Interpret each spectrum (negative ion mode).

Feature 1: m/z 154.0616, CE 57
67.029, 0.100
80.037, 0.101
81.045, 0.144 [C4H5N2- from *Cc1cnc[nH]1]
93.045, 0.548 [C5H5N2- (loss of CH3NO2)]
94.993, 0.056
101.040, 0.070
110.072, 0.182 [C5H8N3- (loss of CO2)]
119.959, 0.058
137.035, 0.415 [C6H5N2O2- (loss of NH3)]
154.061, 1.000 [precursor]
ID: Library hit: histidine; C6H9N3O2; [M-H]-; NC(Cc1cnc[nH]1)C(=O)O. Observed at 180 s.

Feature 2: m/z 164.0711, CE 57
72.008, 0.212 [C2H2NO2- (loss of C7H8)]
100.041, 0.067 [C4H6NO2- (loss of C5H4)]
136.962, 0.078
147.044, 1.000 [C9H7O2- (loss of NH3)]
164.071, 0.796 [precursor]
ID: C9H11NO2, seen as [M-H]-; assigned to Phenylalanine, NC(Cc1ccccc1)C(=O)O. Class: Carboxylic acids and derivatives. Confidence 0.96. Observed at 181 s.
Chance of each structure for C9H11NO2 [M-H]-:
  0.96 Phenylalanine, NC(Cc1ccccc1)C(=O)O
  0.04 not listed

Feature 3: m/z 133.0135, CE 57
71.013, 0.809 [C3H3O2- (loss of CH2O3)]
72.992, 0.227 [C2HO3- (loss of C2H4O2)]
89.024, 0.192 [C3H5O3- (loss of CO2)]
115.003, 1.000 [C4H3O4- (loss of H2O)]
115.920, 0.511
133.013, 0.312 [precursor]
ID: The ion is C4H5O5-. Confidence 0.92. Observed at 181 s.

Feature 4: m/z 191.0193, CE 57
57.034, 0.047 [C3H5O-]
85.029, 0.262 [C4H5O2-]
87.008, 0.414 [C3H3O3-]
111.008, 1.000 [C5H3O3- (loss of CH4O4)]
129.019, 0.071 [C5H5O4- (loss of CH2O3)]
173.009, 0.029 [C6H5O6- (loss of H2O)]
191.019, 0.217 [precursor]
ID: C6H8O7, seen as [M-H]-. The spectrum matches Citric acid, C(C(=O)O)C(O)(CC(=O)O)C(=O)O (MSI level 2). Observed at 181 s.

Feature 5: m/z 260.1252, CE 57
88.039, 0.124 [C3H6NO2-]
98.023, 0.083 [C4H4NO2-]
113.035, 0.175 [C4H5N2O2-]
115.003, 0.150 [C4H3O4-]
115.889, 0.078
131.082, 0.084 [C5H11N2O2-]
144.113, 0.558 [C6H14N3O-]
145.097, 0.511 [C6H13N2O2-]
156.113, 0.172 [C7H14N3O-]
164.163, 0.071
216.135, 0.119 [C9H18N3O3- (loss of CO2)]
225.086, 0.100 [C10H13N2O4- (loss of H2O + NH3)]
230.125, 0.135
242.116, 0.350
260.124, 1.000 [precursor]
ID: Ion C10H18N3O5-, likely [M-H]- of C10H19N3O5; structure open. Confidence 0.98. Observed at 182 s.
Chance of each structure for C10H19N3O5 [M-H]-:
  0.30 Alpha-Aspartyl-lysine, NCCCCC(NC(=O)C(N)CC(=O)O)C(=O)O
  0.06 H-Lys-Asp-OH, NCCCCC(N)C(=O)NC(CC(=O)O)C(=O)O
  0.05 NC(CCCCNC(=O)C(N)CC(=O)O)C(=O)O
  0.59 not listed

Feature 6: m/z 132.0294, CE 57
74.058, 0.144
88.039, 1.000 [C3H6NO2- (loss of CO2)]
115.003, 0.379 [C4H3O4- (loss of NH3)]
132.030, 0.306 [precursor]
ID: The ion is C4H6NO4-. Class: Carboxylic acids and derivatives. May be an in-source fragment. Confidence 0.97. Observed at 182 s.

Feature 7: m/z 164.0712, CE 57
60.902, 0.078
72.008, 0.260 [C2H2NO2- (loss of C7H8)]
111.955, 0.063
147.045, 1.000 [C9H7O2- (loss of NH3)]
164.071, 0.697 [precursor]
ID: Ion C9H10NO2-, likely [M-H]- of C9H11NO2; structure open. Confidence 0.96. Observed at 185 s.
Chance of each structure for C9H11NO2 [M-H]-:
  0.39 Phenylalanine, NC(Cc1ccccc1)C(=O)O
  0.61 not listed

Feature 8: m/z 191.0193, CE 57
57.034, 0.079 [C3H5O-]
85.029, 0.273 [C4H5O2-]
87.008, 0.454 [C3H3O3-]
110.987, 0.020
111.008, 1.000 [C5H3O3- (loss of CH4O4)]
129.019, 0.070 [C5H5O4- (loss of CH2O3)]
173.009, 0.023 [C6H5O6- (loss of H2O)]
191.019, 0.197 [precursor]
ID: Neutral formula C6H8O7 ([M-H]-); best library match Citric acid, SMILES O=C(O)CC(O)(CC(=O)O)C(=O)O. Observed at 186 s.

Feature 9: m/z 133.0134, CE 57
71.013, 0.625 [C3H3O2- (loss of CH2O3)]
77.100, 0.299
115.003, 1.000 [C4H3O4- (loss of H2O)]
126.867, 0.324
ID: The ion is C4H5O5-. Confidence 0.96. Observed at 186 s.

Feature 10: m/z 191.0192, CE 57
57.034, 0.059 [C3H5O-]
85.029, 0.254 [C4H5O2-]
87.008, 0.442 [C3H3O3-]
102.948, 0.051
111.008, 1.000 [C5H3O3- (loss of CH4O4)]
111.031, 0.024
129.018, 0.051 [C5H5O4- (loss of CH2O3)]
146.938, 0.021
173.008, 0.029 [C6H5O6- (loss of H2O)]
191.019, 0.222 [precursor]
ID: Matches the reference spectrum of Citric acid. Formula C6H8O7, ion [M-H]-, structure O=C(O)CC(O)(CC(=O)O)C(=O)O. Observed at 192 s.

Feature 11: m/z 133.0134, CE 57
104.939, 0.434
106.127, 0.369
115.003, 1.000 [C4H3O4- (loss of H2O)]
ID: The ion is C4H5O5-. Confidence 0.92. Observed at 195 s.

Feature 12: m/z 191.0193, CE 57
57.034, 0.058 [C3H5O-]
85.029, 0.262 [C4H5O2-]
87.008, 0.439 [C3H3O3-]
102.948, 0.109
111.008, 1.000 [C5H3O3- (loss of CH4O4)]
129.019, 0.074 [C5H5O4- (loss of CH2O3)]
146.938, 0.028
173.009, 0.024 [C6H5O6- (loss of H2O)]
191.019, 0.208 [precursor]
ID: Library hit: Citric acid; C6H8O7; [M-H]-; O=C(O)CC(O)(CC(=O)O)C(=O)O. Observed at 197 s.

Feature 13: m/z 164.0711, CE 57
61.987, 0.091
72.008, 0.337 [C2H2NO2- (loss of C7H8)]
147.045, 1.000 [C9H7O2- (loss of NH3)]
164.071, 0.631 [precursor]
ID: C9H11NO2, seen as [M-H]-; assigned to Phenylalanine, NC(Cc1ccccc1)C(=O)O. Class: Carboxylic acids and derivatives. Confidence 0.97. Observed at 198 s.
Chance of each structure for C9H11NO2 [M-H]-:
  0.97 Phenylalanine, NC(Cc1ccccc1)C(=O)O
  0.03 not listed

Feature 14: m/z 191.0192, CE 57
57.034, 0.061 [C3H5O-]
67.018, 0.026
85.029, 0.269 [C4H5O2-]
87.008, 0.441 [C3H3O3-]
87.924, 0.020
102.948, 0.106
111.008, 1.000 [C5H3O3- (loss of CH4O4)]
129.019, 0.054 [C5H5O4- (loss of CH2O3)]
146.938, 0.033
173.008, 0.033 [C6H5O6- (loss of H2O)]
191.019, 0.187 [precursor]
ID: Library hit: Citric acid; C6H8O7; [M-H]-; O=C(O)CC(O)(CC(=O)O)C(=O)O. (Carboxylic acids and derivatives). Observed at 204 s.

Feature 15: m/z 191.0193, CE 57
57.034, 0.048 [C3H5O-]
85.029, 0.251 [C4H5O2-]
87.008, 0.435 [C3H3O3-]
87.924, 0.038
102.948, 0.141
111.008, 1.000 [C5H3O3- (loss of CH4O4)]
129.019, 0.068 [C5H5O4- (loss of CH2O3)]
146.938, 0.044
173.008, 0.035 [C6H5O6- (loss of H2O)]
191.019, 0.216 [precursor]
ID: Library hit: Citric acid; C6H8O7; [M-H]-; O=C(O)CC(O)(CC(=O)O)C(=O)O. Observed at 209 s.

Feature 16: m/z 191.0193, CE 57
57.034, 0.041 [C3H5O-]
85.029, 0.251 [C4H5O2-]
87.008, 0.425 [C3H3O3-]
87.924, 0.029
102.948, 0.152
111.008, 1.000 [C5H3O3- (loss of CH4O4)]
129.018, 0.063 [C5H5O4- (loss of CH2O3)]
146.938, 0.052
173.008, 0.028 [C6H5O6- (loss of H2O)]
191.019, 0.243 [precursor]
ID: Level 2: Citric acid | C6H8O7 | [M-H]- | O=C(O)CC(O)(CC(=O)O)C(=O)O. Compound class: Carboxylic acids and derivatives. Observed at 213 s.

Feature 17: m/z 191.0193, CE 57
57.034, 0.057 [C3H5O-]
85.029, 0.247 [C4H5O2-]
87.008, 0.444 [C3H3O3-]
87.924, 0.037
102.948, 0.177
111.008, 1.000 [C5H3O3- (loss of CH4O4)]
111.031, 0.022
129.019, 0.075 [C5H5O4- (loss of CH2O3)]
146.938, 0.064
191.019, 0.229 [precursor]
ID: [M-H]- of Citric acid (C6H8O7); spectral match. O=C(O)CC(O)(CC(=O)O)C(=O)O. Observed at 217 s.

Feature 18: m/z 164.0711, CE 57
61.987, 0.113
72.008, 0.299 [C2H2NO2- (loss of C7H8)]
147.044, 1.000 [C9H7O2- (loss of NH3)]
164.071, 0.621 [precursor]
ID: The ion is C9H10NO2-. Confidence 0.98. Observed at 219 s.

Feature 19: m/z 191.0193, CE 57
57.034, 0.057 [C3H5O-]
85.029, 0.238 [C4H5O2-]
87.008, 0.448 [C3H3O3-]
87.924, 0.033
102.948, 0.157
110.983, 0.020
111.008, 1.000 [C5H3O3- (loss of CH4O4)]
111.028, 0.027
129.018, 0.067 [C5H5O4- (loss of CH2O3)]
146.938, 0.049
173.009, 0.027 [C6H5O6- (loss of H2O)]
191.019, 0.192 [precursor]
ID: Putatively Citric acid (C6H8O7, [M-H]-): O=C(O)CC(O)(CC(=O)O)C(=O)O. Observed at 222 s.

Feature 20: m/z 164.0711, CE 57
61.987, 0.084
65.950, 0.067
72.008, 0.310 [C2H2NO2- (loss of C7H8)]
147.045, 1.000 [C9H7O2- (loss of NH3)]
164.071, 0.710 [precursor]
ID: C9H11NO2, seen as [M-H]-; assigned to Phenylalanine, NC(Cc1ccccc1)C(=O)O. Class: Carboxylic acids and derivatives. Confidence 0.97. Observed at 223 s.
Chance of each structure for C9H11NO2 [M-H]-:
  0.97 Phenylalanine, NC(Cc1ccccc1)C(=O)O
  0.03 not listed

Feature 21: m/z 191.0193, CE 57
57.034, 0.053 [C3H5O-]
85.029, 0.242 [C4H5O2-]
87.008, 0.450 [C3H3O3-]
87.924, 0.032
102.948, 0.143
111.008, 1.000 [C5H3O3- (loss of CH4O4)]
129.018, 0.064 [C5H5O4- (loss of CH2O3)]
146.938, 0.051
173.008, 0.025 [C6H5O6- (loss of H2O)]
191.019, 0.228 [precursor]
ID: Level 2: Citric acid | C6H8O7 | [M-H]- | C(O)(CC(=O)O)(CC(=O)O)C(=O)O. Belongs to Organic acids and derivatives / Carboxylic acids and derivatives. Observed at 226 s.

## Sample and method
Acquired on: Thermo Q Exactive HF hybrid Orbitrap
Sample metadata: treatment: Betaxololhydrochloride; run type: medium control; medium: Brain Heart Infusion; material: bacterial growth medium; dose: 20 µM; sample source: bacterial growth media
Data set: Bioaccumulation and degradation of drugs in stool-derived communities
